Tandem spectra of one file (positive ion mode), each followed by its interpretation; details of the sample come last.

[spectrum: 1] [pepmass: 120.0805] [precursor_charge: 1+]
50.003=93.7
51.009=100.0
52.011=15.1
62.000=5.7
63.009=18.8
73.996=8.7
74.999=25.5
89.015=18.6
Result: Ion formula C8H10N+; adduct and structure open. (p = 0.99). Retention time: 73 s.
Assigned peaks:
50.003 C3N+ loss of C5H10

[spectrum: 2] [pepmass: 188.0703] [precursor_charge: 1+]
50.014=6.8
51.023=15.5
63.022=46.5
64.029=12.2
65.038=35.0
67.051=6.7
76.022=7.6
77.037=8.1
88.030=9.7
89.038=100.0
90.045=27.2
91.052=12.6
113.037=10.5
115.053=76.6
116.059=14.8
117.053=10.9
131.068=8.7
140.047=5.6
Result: Ion formula C11H10NO2+; adduct and structure open. (p = 1.00). Retention time: 74 s.
Assigned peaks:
51.023 C4H3+
63.022 C5H3+
65.038 C5H5+
77.037 C6H5+
89.038 C7H5+ loss of C4H5NO2
113.037 C9H5+ loss of C2H5NO2
115.053 C9H7+ loss of C2H3NO2

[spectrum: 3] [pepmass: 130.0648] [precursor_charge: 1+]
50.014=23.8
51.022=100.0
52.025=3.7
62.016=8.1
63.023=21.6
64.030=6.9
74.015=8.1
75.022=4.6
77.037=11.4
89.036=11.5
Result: Level 3: C9H7N | [M+H]+ | Quinoline or isomer | c1ccc2ncccc2c1. Retention time: 74 s.
Assigned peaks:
51.022 C4H3+ loss of C5H5N
63.023 C5H3+ loss of C4H5N
77.037 C6H5+ loss of C3H3N

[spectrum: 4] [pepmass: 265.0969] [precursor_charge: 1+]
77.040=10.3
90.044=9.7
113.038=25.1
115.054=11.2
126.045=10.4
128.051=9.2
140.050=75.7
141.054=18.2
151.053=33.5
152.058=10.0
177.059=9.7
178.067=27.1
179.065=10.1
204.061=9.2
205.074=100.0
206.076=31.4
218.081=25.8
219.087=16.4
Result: Likely formula C16H12N2O2 ([M+H]+, ion C16H13N2O2+). (p = 0.97). Retention time: 75 s.
Structure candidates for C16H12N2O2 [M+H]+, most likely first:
Perlolyrine, OCc1ccc(-c2nccc3c2[nH]c2ccccc23)o1 22%
2-(1H-indolizino[8,7-b]indol-2-yl)acetic acid, O=C(O)CC1=Cn2ccc3c4ccccc4nc-3c2C1 7%
[2-(9H-pyrido[3,4-b]indol-1-yl)furan-3-yl]methanol, OCc1ccoc1-c1nccc2c1[nH]c1ccccc12 3%
other 68%
Assigned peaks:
113.038 C9H5+
115.054 C9H7+
140.050 C10H6N+
151.053 C12H7+
205.074 C14H9N2+ loss of C2H4O2

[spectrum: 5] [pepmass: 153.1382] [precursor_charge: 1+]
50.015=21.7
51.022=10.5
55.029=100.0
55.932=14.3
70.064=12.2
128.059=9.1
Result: Ion formula C9H17N2+; adduct and structure open. (p = 0.92). Retention time: 78 s.
Assigned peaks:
51.022 C4H3+
55.029 C2H3N2+ loss of C7H14
70.064 C4H8N+ loss of C5H9N

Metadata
Sample origin: Antarctic bacteria
Mass spectrometer: Agilent QTOF
Study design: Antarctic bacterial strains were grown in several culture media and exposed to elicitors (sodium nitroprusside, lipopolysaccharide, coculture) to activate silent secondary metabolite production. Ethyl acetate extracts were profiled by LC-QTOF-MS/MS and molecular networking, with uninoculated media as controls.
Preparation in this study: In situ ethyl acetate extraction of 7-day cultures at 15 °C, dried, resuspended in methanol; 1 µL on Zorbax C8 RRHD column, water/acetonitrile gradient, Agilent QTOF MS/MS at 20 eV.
Run details: medium: IMA; treatment: sodium nitroprusside (SNP)
Title: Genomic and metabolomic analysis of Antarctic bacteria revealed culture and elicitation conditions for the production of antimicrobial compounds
